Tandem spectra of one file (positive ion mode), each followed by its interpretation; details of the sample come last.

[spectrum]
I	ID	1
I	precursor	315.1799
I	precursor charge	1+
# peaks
mass=53.0392, height=2
mass=80.9482, height=2
mass=81.0700, height=1
mass=87.0442, height=2
mass=89.0602, height=49 "C4H9O2+"
mass=91.0547, height=7 "C7H7+"
mass=93.0703, height=25 "C7H9+"
mass=95.0495, height=4 "C6H7O+"
mass=103.0547, height=5 "C8H7+"
mass=105.0447, height=2
mass=119.0489, height=3
mass=119.0854, height=2
mass=121.0650, height=100 "C8H9O+"
mass=133.0859, height=11 "C6H13O3+"
mass=135.0801, height=1
mass=147.0804, height=7 "C10H11O+"
mass=149.0959, height=1
mass=165.0911, height=15 "C10H13O2+"
mass=187.1119, height=1
mass=303.3186, height=1
Annotation: Composition C16H27O6+; not identified further. May be an in-source fragment. Confidence 1.00. Retention time: 10.1 min.

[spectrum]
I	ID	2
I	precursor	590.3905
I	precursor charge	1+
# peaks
mass=57.0706, height=49 "C4H9+"
mass=59.0496, height=5 "C3H7O+"
mass=74.0970, height=58
mass=75.1002, height=9
mass=87.0446, height=54 "C4H7O2+"
mass=89.0600, height=16 "C4H9O2+"
mass=103.0394, height=100 "C4H7O3+"
mass=121.0648, height=15 "C8H9O+"
mass=131.0703, height=19 "C6H11O3+"
mass=133.0857, height=12 "C6H13O3+"
mass=135.0804, height=9 "C9H11O+"
mass=147.0652, height=6 "C6H11O4+"
mass=147.0800, height=7 "C10H11O+"
mass=165.0914, height=12 "C10H13O2+"
mass=175.0970, height=8 "C8H15O4+"
mass=212.9943, height=6
mass=233.1898, height=8 "C16H25O+"
mass=259.2096, height=5
mass=277.2162, height=22 "C18H29O2+"
mass=461.3724, height=5
mass=492.3485, height=6
Annotation: Composition C30H56NO10+; not identified further. Class: Benzene and substituted derivatives. Confidence 0.95. Retention time: 10.0 min.

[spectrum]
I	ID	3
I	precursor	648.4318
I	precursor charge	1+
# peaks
mass=57.0706, height=31 "C4H9+"
mass=59.0498, height=37 "C3H7O+"
mass=74.0971, height=5
mass=87.0445, height=8 "C4H7O2+"
mass=89.0602, height=5 "C4H9O2+"
mass=93.0701, height=1
mass=117.0548, height=100 "C5H9O3+"
mass=119.0859, height=1
mass=121.0651, height=8 "C8H9O+"
mass=121.1019, height=1
mass=131.0699, height=2
mass=133.0860, height=3
mass=135.0802, height=2
mass=147.0804, height=5 "C10H11O+"
mass=149.0961, height=2
mass=161.0812, height=7 "C7H13O4+"
mass=165.0911, height=6 "C10H13O2+"
mass=165.2119, height=1
mass=167.1043, height=1
mass=233.1900, height=13 "C16H25O+"
mass=259.2034, height=2
mass=277.2160, height=12 "C18H29O2+"
mass=303.3166, height=2
mass=321.2417, height=1
mass=648.4302, height=1 "C33H62NO11+ precursor"
Annotation: Likely formula C33H58O11 ([M+NH4]+, ion C33H62NO11+). Class: Benzene and substituted derivatives. Confidence 0.98. Retention time: 10.3 min.
Chance of each structure for C33H58O11 [M+NH4]+: 19% COC(=O)COCCOCCOCCOCCOCCOCCOCCOCCOc1ccc(C(C)(C)CC(C)(C)C)cc1 (in silico) | 4% CCCCCCCCc1ccc(OCCOCCOCCOCCOCCOCCOCCOCCOCC(=O)OC)cc1 | 77% something else

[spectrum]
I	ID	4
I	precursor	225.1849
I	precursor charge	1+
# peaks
mass=55.0550, height=20 "C4H7+"
mass=57.0705, height=7 "C4H9+"
mass=67.0549, height=50 "C5H7+"
mass=69.0705, height=22 "C5H9+"
mass=81.0705, height=79 "C6H9+"
mass=83.0859, height=29 "C6H11+"
mass=93.0703, height=6 "C7H9+"
mass=95.0860, height=100 "C7H11+"
mass=97.1016, height=30 "C7H13+"
mass=105.0705, height=5 "C8H9+"
mass=107.0860, height=10 "C8H11+"
mass=109.1015, height=77 "C8H13+"
mass=119.0856, height=6 "C9H11+"
mass=121.1013, height=8 "C9H13+"
mass=123.1168, height=41 "C9H15+"
mass=133.1013, height=12
mass=137.0958, height=7 "C9H13O+ (loss of C5H12O)"
mass=137.1326, height=6 "C10H17+ (loss of C4H8O2)"
mass=151.1106, height=5
mass=155.9748, height=7
mass=156.9751, height=17
mass=157.9833, height=5
mass=169.1009, height=7
mass=177.9561, height=5
mass=178.9575, height=12
mass=179.1794, height=30 "C13H23+ (loss of CH2O2)"
mass=183.1165, height=9
mass=189.1638, height=22 "C14H21+ (loss of 2 H2O)"
mass=197.1326, height=9
mass=201.9731, height=13
mass=207.1160, height=5
mass=207.1378, height=10
mass=207.1741, height=19 "C14H23O+ (loss of H2O)"
mass=210.1034, height=5
mass=210.1400, height=17
mass=225.1848, height=6 "C14H25O2+ precursor"
Annotation: Composition C14H25O2+; not identified further. Confidence 1.00. Retention time: 9.6 min.

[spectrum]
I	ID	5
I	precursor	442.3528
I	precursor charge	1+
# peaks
mass=57.0705, height=17 "C4H9+"
mass=74.0970, height=100 "C4H12N+"
mass=131.1434, height=5 "C8H19O+"
mass=284.0700, height=6
mass=341.9683, height=5
Annotation: Composition C25H48NO5+; not identified further. Confidence 0.90. Retention time: 9.9 min.

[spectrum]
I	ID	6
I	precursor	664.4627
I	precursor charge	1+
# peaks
mass=57.0705, height=63 "C4H9+"
mass=73.0653, height=2
mass=74.0969, height=2
mass=87.0445, height=18 "C4H7O2+"
mass=89.0601, height=100 "C4H9O2+"
mass=91.0546, height=2
mass=93.0701, height=2
mass=107.0703, height=2
mass=117.0913, height=1
mass=119.0495, height=2
mass=119.0856, height=2
mass=121.0649, height=22 "C8H9O+"
mass=130.0860, height=2
mass=131.0702, height=4 "C6H11O3+"
mass=133.0859, height=51 "C6H13O3+"
mass=135.0801, height=3
mass=147.0803, height=13 "C10H11O+"
mass=149.0964, height=5 "C10H13O+"
mass=150.0670, height=1
mass=159.1167, height=2
mass=163.1115, height=2
mass=165.0909, height=12 "C10H13O2+"
mass=167.1064, height=2
mass=175.0963, height=2
mass=177.1120, height=12 "C8H17O4+"
mass=177.1276, height=2
mass=191.1063, height=2
mass=209.1167, height=3
mass=211.1329, height=2
mass=221.1386, height=1
mass=233.1899, height=26 "C16H25O+"
mass=235.1326, height=1
mass=259.2060, height=3
mass=275.2368, height=1
mass=277.2160, height=29 "C18H29O2+"
mass=321.2415, height=2
Annotation: Likely formula C34H62O11 ([M+NH4]+, ion C34H66NO11+). Confidence 0.99. Retention time: 10.0 min.
Chance of each structure for C34H62O11 [M+NH4]+: 48% Oxtoxynol-10, CC(C)(C)CC(C)(C)c1ccc(OCCOCCOCCOCCOCCOCCOCCOCCOCCOCCO)cc1 | 10% CCCCCCCCc1ccc(OCCOCCOCCOCCOCCOCCOCCOCCOCCOCCO)cc1 | 42% something else

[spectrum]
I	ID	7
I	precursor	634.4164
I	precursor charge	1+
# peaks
mass=57.0706, height=49 "C4H9+"
mass=74.0970, height=17
mass=87.0444, height=45 "C4H7O2+"
mass=89.0601, height=20 "C4H9O2+"
mass=103.0393, height=100 "C4H7O3+"
mass=121.0648, height=16 "C8H9O+"
mass=131.0704, height=7 "C6H11O3+"
mass=133.0858, height=12 "C6H13O3+"
mass=135.0797, height=6 "C9H11O+"
mass=147.0654, height=8 "C6H11O4+"
mass=147.0802, height=6 "C10H11O+"
mass=165.0903, height=7 "C10H13O2+"
mass=175.0961, height=9 "C8H15O4+"
mass=213.9281, height=7
mass=233.1896, height=23 "C16H25O+"
mass=234.8599, height=7
mass=277.2160, height=22 "C18H29O2+"
mass=303.3349, height=13
Annotation: Likely formula C32H56O11 ([M+NH4]+, ion C32H60NO11+). Class: Benzene and substituted derivatives. Confidence 0.96. Retention time: 10.0 min.
Chance of each structure for C32H56O11 [M+NH4]+: 9% CC(C)(C)CC(C)(C)c1ccc(OCCOCCOCCOCCOCCOCCOCCOCCOCC(=O)O)cc1 (in silico) | 6% CCCCCCCCc1ccccc1OCCOCCOCCOCCOCCOCCOCCOCCOCC(=O)O | 3% CCCCCCCCc1ccc(OCCOCCOCCOCCOCCOCCOCCOCCOCC(=O)O)cc1 | 82% something else

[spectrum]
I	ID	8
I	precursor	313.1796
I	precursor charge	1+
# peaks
mass=57.0704, height=8 "C4H9+"
mass=69.0706, height=8 "C5H9+"
mass=80.9481, height=6
mass=95.0859, height=8 "C7H11+"
mass=107.0859, height=10 "C8H11+"
mass=109.1014, height=7 "C8H13+"
mass=131.0856, height=9 "C10H11+"
mass=143.0852, height=7 "C11H11+"
mass=145.1011, height=9 "C11H13+"
mass=147.1177, height=9 "C11H15+"
mass=157.1005, height=9 "C12H13+"
mass=169.1012, height=16 "C13H13+"
mass=171.1163, height=11 "C13H15+"
mass=183.1168, height=10 "C14H15+"
mass=185.0962, height=100 "C13H13O+"
mass=187.1505, height=7
mass=193.1013, height=6 "C15H13+"
mass=195.1139, height=6
mass=197.0954, height=14
mass=197.1319, height=8 "C15H17+"
mass=207.1161, height=6
mass=211.1111, height=23
mass=211.1481, height=12 "C16H19+"
mass=225.1274, height=11 "C16H17O+ (loss of C4H8O2)"
mass=225.1634, height=15 "C17H21+ (loss of C3H4O3)"
mass=257.1175, height=7 "C16H17O3+ (loss of C4H8)"
mass=267.1743, height=19 "C19H23O+ (loss of CH2O2)"
mass=267.2094, height=9
mass=268.2647, height=6
mass=295.1702, height=8 "C20H23O2+ (loss of H2O)"
mass=313.1785, height=45 "C20H25O3+ precursor"
Annotation: Composition C20H25O3+; not identified further. Confidence 1.00. Retention time: 9.7 min.

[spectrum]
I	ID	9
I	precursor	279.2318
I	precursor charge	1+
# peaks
mass=55.0549, height=13 "C4H7+"
mass=57.0706, height=100 "C4H9+"
mass=67.0549, height=60 "C5H7+"
mass=69.0704, height=29 "C5H9+"
mass=71.0862, height=100 "C5H11+"
mass=79.0546, height=22 "C6H7+"
mass=81.0704, height=84 "C6H9+"
mass=83.0496, height=8 "C5H7O+"
mass=83.0856, height=15 "C6H11+"
mass=85.0652, height=8 "C5H9O+"
mass=91.0546, height=8 "C7H7+"
mass=93.0703, height=27 "C7H9+"
mass=95.0859, height=56 "C7H11+"
mass=97.0648, height=10 "C6H9O+"
mass=97.1013, height=9 "C7H13+"
mass=105.0701, height=9 "C8H9+"
mass=107.0859, height=23 "C8H11+"
mass=109.1012, height=31 "C8H13+"
mass=111.0799, height=8 "C7H11O+"
mass=119.0854, height=10 "C9H11+"
mass=121.1014, height=42 "C9H13+"
mass=123.0803, height=13 "C8H11O+"
mass=123.1170, height=29 "C9H15+"
mass=128.0192, height=8
mass=131.0851, height=12 "C10H11+"
mass=135.1164, height=20 "C10H15+"
mass=137.1322, height=8 "C10H17+"
mass=139.1117, height=9 "C9H15O+"
mass=141.1274, height=66 "C9H17O+"
mass=145.1013, height=8 "C11H13+"
mass=153.1266, height=9
mass=219.0574, height=11
mass=219.1729, height=8
mass=220.0894, height=20
mass=261.2197, height=13
mass=279.2315, height=27 "C18H31O2+ precursor"
Annotation: Composition C18H31O2+; not identified further. Confidence 1.00. Retention time: 9.9 min.

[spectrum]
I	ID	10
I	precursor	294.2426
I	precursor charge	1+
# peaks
mass=55.0549, height=34 "C4H7+"
mass=57.0704, height=13 "C4H9+"
mass=67.0548, height=58 "C5H7+"
mass=69.0704, height=69 "C5H9+"
mass=74.0968, height=18 "C4H12N+"
mass=79.0548, height=51 "C6H7+"
mass=81.0340, height=50 "C5H5O+"
mass=81.0704, height=63 "C6H9+"
mass=83.0861, height=27 "C6H11+"
mass=91.0546, height=28 "C7H7+"
mass=93.0703, height=62 "C7H9+"
mass=95.0495, height=48 "C6H7O+"
mass=95.0861, height=32 "C7H11+"
mass=97.1016, height=34 "C7H13+"
mass=105.0701, height=34 "C8H9+"
mass=107.0857, height=62 "C8H11+"
mass=109.0651, height=13 "C7H9O+"
mass=109.1016, height=28 "C8H13+"
mass=117.0703, height=13 "C9H9+"
mass=119.0855, height=20 "C9H11+"
mass=121.1009, height=25 "C9H13+"
mass=123.1166, height=16 "C9H15+"
mass=124.1118, height=13 "C8H14N+"
mass=125.0961, height=48 "C8H13O+"
mass=133.1008, height=34 "C10H13+"
mass=135.0801, height=25 "C9H11O+"
mass=135.1163, height=22 "C10H15+"
mass=142.1226, height=19 "C8H16NO+"
mass=147.1165, height=25 "C11H15+"
mass=149.1323, height=21 "C11H17+"
mass=151.1117, height=85 "C10H15O+"
mass=153.0905, height=23 "C9H13O2+"
mass=161.1322, height=19 "C12H17+"
mass=170.1175, height=93 "C9H16NO2+"
mass=259.2057, height=16 "C18H27O+ (loss of H2O + NH3)"
mass=277.2161, height=100 "C18H29O2+ (loss of NH3)"
Annotation: Composition C18H32NO2+; not identified further. Confidence 0.98. Retention time: 9.8 min.

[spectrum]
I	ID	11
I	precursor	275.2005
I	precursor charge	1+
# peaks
mass=55.9988, height=6
mass=57.0706, height=36 "C4H9+"
mass=69.0704, height=4 "C5H9+"
mass=95.0859, height=7 "C7H11+"
mass=109.0647, height=5 "C7H9O+"
mass=119.0850, height=5 "C9H11+"
mass=145.0647, height=13 "C10H9O+"
mass=159.0803, height=5 "C11H11O+"
mass=159.1161, height=8
mass=163.0755, height=74 "C10H11O2+"
mass=193.1222, height=14 "C12H17O2+ (loss of C6H10)"
mass=219.1379, height=100 "C14H19O2+ (loss of C4H8)"
mass=272.7120, height=5
mass=275.2007, height=56 "C18H27O2+ precursor"
Annotation: Likely formula C18H26O2 ([M+H]+, ion C18H27O2+). Confidence 0.91. Retention time: 10.2 min.
Chance of each structure for C18H26O2 [M+H]+: 20% 4-(3,5-ditert-butyl-4-hydroxyphenyl)but-3-en-2-one, CC(=O)C=Cc1cc(C(C)(C)C)c(O)c(C(C)(C)C)c1 | 15% 3-(3,5-ditert-butyl-4-hydroxyphenyl)-2-methylprop-2-enal, CC(C=O)=Cc1cc(C(C)(C)C)c(O)c(C(C)(C)C)c1 | 65% something else

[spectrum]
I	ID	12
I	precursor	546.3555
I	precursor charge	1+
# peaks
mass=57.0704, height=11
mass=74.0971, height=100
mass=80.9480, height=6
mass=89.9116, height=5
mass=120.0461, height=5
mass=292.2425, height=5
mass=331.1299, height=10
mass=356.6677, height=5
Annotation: Unassigned. Retention time: 9.7 min.

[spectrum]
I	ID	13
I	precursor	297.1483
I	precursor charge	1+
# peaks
mass=57.0705, height=7 "C4H9+"
mass=66.0912, height=7
mass=69.0705, height=12 "C5H9+"
mass=71.0497, height=10 "C4H7O+"
mass=81.0700, height=17 "C6H9+"
mass=93.0705, height=9 "C7H9+"
mass=95.0855, height=12 "C7H11+"
mass=107.0857, height=10 "C8H11+"
mass=121.1013, height=8 "C9H13+"
mass=133.1005, height=9 "C10H13+"
mass=143.0847, height=8
mass=157.1006, height=7 "C12H13+"
mass=195.1175, height=12 "C15H15+"
mass=209.0598, height=9 "C14H9O2+ (loss of C5H12O)"
mass=209.1324, height=8 "C16H17+ (loss of C3H4O3)"
mass=221.2669, height=12
mass=222.1040, height=66 "C16H14O+•"
mass=237.0902, height=35
mass=237.1290, height=10
mass=239.1420, height=8
mass=251.1431, height=100 "C18H19O+ (loss of CH2O2)"
mass=251.1734, height=13
mass=276.0894, height=6
mass=279.1383, height=35 "C19H19O2+ (loss of H2O)"
mass=279.1691, height=10
mass=297.1474, height=18 "C19H21O3+ precursor"
Annotation: Composition C19H21O3+; not identified further. Confidence 1.00. Retention time: 9.7 min.
Chance of each structure for C19H20O3 [M+H]+: 23% Cryptotanshinone, CC1COC2=C1C(=O)C(=O)c1c2ccc2c1CCCC2(C)C | 77% something else

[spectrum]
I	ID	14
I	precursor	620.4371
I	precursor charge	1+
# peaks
mass=57.0706, height=67 "C4H9+"
mass=73.0654, height=2
mass=74.0969, height=1
mass=87.0446, height=15 "C4H7O2+"
mass=89.0602, height=100 "C4H9O2+"
mass=91.0547, height=2
mass=93.0704, height=3
mass=107.0707, height=2
mass=107.0858, height=1
mass=119.0494, height=2
mass=119.0857, height=2
mass=121.0650, height=26 "C8H9O+"
mass=130.0864, height=2
mass=131.0704, height=3
mass=133.0860, height=46 "C6H13O3+"
mass=135.0805, height=3
mass=135.1168, height=1
mass=147.0804, height=13 "C10H11O+"
mass=149.0962, height=5 "C10H13O+"
mass=150.0675, height=1
mass=159.1167, height=2
mass=163.1118, height=2
mass=165.0911, height=13 "C10H13O2+"
mass=167.1067, height=1
mass=175.0966, height=1
mass=177.1123, height=10 "C8H17O4+"
mass=177.1279, height=2
mass=191.1065, height=2
mass=209.1172, height=4
mass=211.1337, height=1
mass=221.1378, height=1
mass=233.1899, height=26 "C16H25O+"
mass=259.2056, height=2
mass=277.2161, height=25 "C18H29O2+"
mass=321.2421, height=2
Annotation: Likely formula C32H58O10 ([M+NH4]+, ion C32H62NO10+). Confidence 0.99. Retention time: 10.0 min.
Chance of each structure for C32H58O10 [M+NH4]+: 48% Igepal CA, CC(C)(C)CC(C)(C)c1ccc(OCCOCCOCCOCCOCCOCCOCCOCCOCCO)cc1 | 10% CCCCCCCCc1ccc(OCCOCCOCCOCCOCCOCCOCCOCCOCCO)cc1 | 42% something else

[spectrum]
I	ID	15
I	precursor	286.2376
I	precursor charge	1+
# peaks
mass=55.0549, height=7 "C4H7+"
mass=57.0704, height=9 "C4H9+"
mass=63.9500, height=4
mass=67.0547, height=14 "C5H7+"
mass=69.0706, height=19 "C5H9+"
mass=71.0860, height=10 "C5H11+"
mass=81.0704, height=23 "C6H9+"
mass=83.0859, height=15 "C6H11+"
mass=93.0702, height=8 "C7H9+"
mass=95.0860, height=34 "C7H11+"
mass=97.0648, height=8 "C6H9O+"
mass=97.1014, height=13 "C7H13+"
mass=107.0856, height=12 "C8H11+"
mass=109.1014, height=22 "C8H13+"
mass=111.0802, height=5 "C7H11O+"
mass=111.1164, height=5 "C8H15+"
mass=117.1525, height=4
mass=119.0860, height=4 "C9H11+"
mass=121.1017, height=20 "C9H13+"
mass=123.1168, height=6 "C9H15+"
mass=135.1167, height=17 "C10H15+"
mass=138.1276, height=7 "C9H16N+"
mass=138.1391, height=4
mass=149.1326, height=9 "C11H17+"
mass=151.9286, height=4
mass=152.1432, height=9 "C10H18N+"
mass=166.1583, height=8
mass=191.1796, height=21 "C14H23+ (loss of C2H9NO3)"
mass=208.2056, height=22 "C14H26N+ (loss of C2H6O3)"
mass=209.1899, height=11 "C14H25O+ (loss of C2H7NO2)"
mass=226.2165, height=6 "C14H28NO+ (loss of C2H4O2)"
mass=237.1830, height=5
mass=254.2114, height=100 "C15H28NO2+ (loss of CH4O)"
Annotation: Likely formula C16H31NO3 ([M+H]+, ion C16H32NO3+). Confidence 0.96. Retention time: 9.6 min.

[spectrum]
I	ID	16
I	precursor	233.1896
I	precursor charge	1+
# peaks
mass=55.0549, height=4 "C4H7+"
mass=57.0706, height=100 "C4H9+"
mass=69.0341, height=4
mass=69.0705, height=6 "C5H9+"
mass=71.0861, height=5 "C5H11+"
mass=79.0547, height=3
mass=81.0705, height=4
mass=83.0496, height=2
mass=83.0862, height=3
mass=91.0547, height=7 "C7H7+"
mass=93.0705, height=7 "C7H9+"
mass=95.0493, height=2
mass=95.0858, height=5 "C7H11+"
mass=105.0701, height=7 "C8H9+"
mass=107.0858, height=12 "C8H11+"
mass=109.1011, height=3
mass=117.0702, height=3
mass=118.0779, height=21 "C9H10+•"
mass=119.0857, height=9 "C9H11+"
mass=121.0648, height=9 "C8H9O+"
mass=121.1015, height=8 "C9H13+"
mass=131.0855, height=5 "C10H11+"
mass=133.1011, height=8 "C10H13+"
mass=135.0805, height=11 "C9H11O+ (loss of C7H14)"
mass=135.1168, height=13 "C10H15+ (loss of C6H10O)"
mass=145.1013, height=3
mass=147.1173, height=2
mass=149.0959, height=3
mass=149.1329, height=7 "C11H17+ (loss of C5H8O)"
mass=150.0676, height=34
mass=159.1170, height=15 "C12H15+ (loss of C4H10O)"
mass=163.1118, height=8 "C11H15O+ (loss of C5H10)"
mass=177.1273, height=14 "C12H17O+ (loss of C4H8)"
mass=215.1796, height=4
mass=217.1696, height=7
mass=233.1900, height=99 "C16H25O+ precursor"
Annotation: Composition C16H25O+; not identified further. Confidence 1.00. Retention time: 10.0 min.

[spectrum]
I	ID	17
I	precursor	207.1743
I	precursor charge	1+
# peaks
mass=55.0551, height=10 "C4H7+"
mass=57.0705, height=12 "C4H9+"
mass=67.0548, height=22 "C5H7+"
mass=69.0705, height=13 "C5H9+"
mass=71.0497, height=9 "C4H7O+"
mass=71.0860, height=7 "C5H11+"
mass=79.0548, height=9 "C6H7+"
mass=80.9484, height=8
mass=81.0704, height=37 "C6H9+"
mass=83.0859, height=11 "C6H11+"
mass=85.0651, height=14 "C5H9O+"
mass=91.0547, height=18 "C7H7+"
mass=93.0703, height=24 "C7H9+"
mass=95.0860, height=45 "C7H11+"
mass=105.0702, height=15 "C8H9+"
mass=107.0858, height=27 "C8H11+"
mass=109.0651, height=6 "C7H9O+ (loss of C7H14)"
mass=109.1014, height=39 "C8H13+ (loss of C6H10O)"
mass=115.9644, height=65
mass=119.0856, height=36 "C9H11+ (loss of C5H12O)"
mass=121.1012, height=23 "C9H13+ (loss of C5H10O)"
mass=123.0807, height=14 "C8H11O+ (loss of C6H12)"
mass=123.1169, height=24 "C9H15+ (loss of C5H8O)"
mass=133.1011, height=49 "C10H13+ (loss of C4H10O)"
mass=133.9744, height=22
mass=135.1169, height=10 "C10H15+ (loss of C4H8O)"
mass=137.0961, height=13 "C9H13O+ (loss of C5H10)"
mass=147.1167, height=28 "C11H15+ (loss of C3H8O)"
mass=149.1324, height=11 "C11H17+ (loss of C3H6O)"
mass=151.0756, height=15
mass=151.1115, height=9 "C10H15O+ (loss of C4H8)"
mass=156.9914, height=6
mass=161.1323, height=15 "C12H17+ (loss of C2H6O)"
mass=163.1481, height=16 "C12H19+ (loss of C2H4O)"
mass=189.1636, height=88 "C14H21+ (loss of H2O)"
mass=207.1738, height=100 "C14H23O+ precursor"
Annotation: Composition C14H23O+; not identified further. Confidence 1.00. Retention time: 9.8 min.

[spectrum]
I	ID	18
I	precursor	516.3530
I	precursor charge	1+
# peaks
mass=57.0706, height=32 "C4H9+"
mass=59.0498, height=31 "C3H7O+"
mass=74.0972, height=2
mass=87.0445, height=7 "C4H7O2+"
mass=89.0603, height=5
mass=93.0704, height=2
mass=117.0549, height=100 "C5H9O3+"
mass=121.0650, height=13 "C8H9O+"
mass=131.0703, height=3
mass=133.0859, height=3
mass=135.0803, height=3
mass=147.0805, height=6 "C10H11O+"
mass=149.0967, height=2
mass=161.0809, height=7 "C7H13O4+"
mass=165.0911, height=10 "C10H13O2+"
mass=209.1174, height=2
mass=219.1630, height=1
mass=233.1901, height=10 "C16H25O+"
mass=241.1444, height=1
mass=277.2161, height=11 "C18H29O2+"
mass=516.3535, height=1 "C27H50NO8+ precursor"
Annotation: Likely formula C27H46O8 ([M+NH4]+, ion C27H50NO8+). Class: Benzene and substituted derivatives. Confidence 0.96. Retention time: 10.4 min.
Chance of each structure for C27H46O8 [M+NH4]+: 23% COC(=O)COCCOCCOCCOCCOCCOc1ccc(C(C)(C)CC(C)(C)C)cc1 (in silico) | 77% something else

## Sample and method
Source given for the study: environmental samples
Acquired on: Q Exactive
Preparation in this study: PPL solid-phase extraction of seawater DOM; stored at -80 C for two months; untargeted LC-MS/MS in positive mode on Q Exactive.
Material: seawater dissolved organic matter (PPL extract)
Setting: shipboard incubation experiment
Method: LC-MS/MS positive mode, Q Exactive
Dataset: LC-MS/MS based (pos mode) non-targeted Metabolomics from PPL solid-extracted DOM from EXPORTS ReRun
